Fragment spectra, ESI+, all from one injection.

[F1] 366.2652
85.0645 150 C5H9O+
129.0906 90 C7H13O2+
138.0911 91 C8H12NO+
182.0808 43 C9H12NO3+ (C12H24O lost)
264.1957 281 C16H26NO2+ (C5H10O2 lost)
282.2069 330 C16H28NO3+ (C5H8O lost)
348.2531 356 C21H34NO3+ (H2O lost)
366.2634 999 precursor
Assignment: Likely formula C21H35NO4 ([M+H]+, ion C21H36NO4+). (p = 0.75). Elutes at 12.2 min.

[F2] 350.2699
81.0699 67 C6H9+
108.0808 234 C7H10N+
120.0807 28 C8H10N+
122.0964 137 C8H12N+
138.0915 42 C8H12NO+
164.1075 62 C10H14NO+ (C11H22O2 lost)
264.1954 164 C16H26NO2+ (C5H10O lost)
294.2067 63 C17H28NO3+ (C4H8 lost)
348.2488 48
350.2685 999 precursor
Assignment: Ion formula C21H36NO3+; adduct and structure open. (p = 0.96). Elutes at 14.4 min.

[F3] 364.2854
81.0695 81 C6H9+
95.0855 47 C7H11+
108.0804 380 C7H10N+
120.0806 44 C8H10N+
122.0962 273 C8H12N+
134.0964 27 C9H12N+
138.0908 46 C8H12NO+
152.1065 27 C9H14NO+
164.1067 63 C10H14NO+
194.1534 55 C12H20NO+ (C10H18O2 lost)
246.1853 93 C16H24NO+ (C6H14O2 lost)
278.2113 274 C17H28NO2+ (C5H10O lost)
308.2216 51 C18H30NO3+ (C4H8 lost)
364.2842 999 precursor
Assignment: Ion formula C22H38NO3+; adduct and structure open. (p = 0.99). Elutes at 16.5 min.

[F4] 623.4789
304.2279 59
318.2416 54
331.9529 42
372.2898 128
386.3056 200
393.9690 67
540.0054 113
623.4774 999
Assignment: Not annotated. Elutes at 15.7 min.

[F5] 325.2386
81.0701 142 C6H9+
93.0697 69 C7H9+
95.0854 135 C7H11+
99.0802 102 C6H11O+
109.0647 155
121.0644 45
139.1120 82 C9H15O+ (C10H18O3 lost)
165.1273 271 C11H17O+ (C8H16O3 lost)
181.1582 85
261.2207 123 C18H29O+ (CH2O2 + H2O lost)
289.2159 424 C19H29O2+ (2 H2O lost)
307.2264 999 C19H31O3+ (H2O lost)
Assignment: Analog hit: FA 18:3;O2 | [M+H]+ | delta +14.0157 | +CH2. Ion C19H33O4+, neutral C19H32O4. Treat the relationship as a lead only. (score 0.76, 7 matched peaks). Elutes at 12.3 min.

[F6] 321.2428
67.0539 16
79.0540 34 C6H7+
81.0695 79 C6H9+
83.0852 16 C6H11+
91.0539 28 C7H7+
93.0696 64 C7H9+
95.0851 77 C7H11+
97.0646 36 C6H9O+
105.0696 42 C8H9+
107.0851 41 C8H11+
109.0645 491 C7H9O+
110.0679 36
119.0851 41 C9H11+
121.0644 40 C8H9O+
123.0801 43 C8H11O+ (C12H22O2 lost)
131.0852 25 C10H11+ (C10H22O3 lost)
133.1007 26 C10H13+ (C10H20O3 lost)
135.0802 25 C9H11O+ (C11H22O2 lost)
137.0961 16 C9H13O+ (C11H20O2 lost)
145.1005 23 C11H13+ (C9H20O3 lost)
147.1168 21 C11H15+ (C9H18O3 lost)
149.0961 20 C10H13O+ (C10H20O2 lost)
163.1115 25 C11H15O+ (C9H18O2 lost)
165.1271 68 C11H17O+ (C9H16O2 lost)
173.1325 18
265.1797 59 C16H25O3+ (C4H8 lost)
289.2159 86
321.2422 999 precursor
Assignment: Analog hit: 1-Naphthalenepentanoic acid, decahydro-2-hydroxy-beta,2,5,5,8a-pentamethyl-, (betaS,1R,2R,8aS)- | CC(CCC1C(C)(O)CCC2C(C)(C)CCCC21C)CC(=O)O | [M+H-H2O]+ | delta +13.9793 | +O -H2. That gives C20H33O3+. Treat the relationship as a lead only. Elutes at 16.7 min.

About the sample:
Organism or sample type: Vibrio
Mass spectrometer: impact II
Medium: agar
Strain: Ofav3-11
Extract: Wet
Data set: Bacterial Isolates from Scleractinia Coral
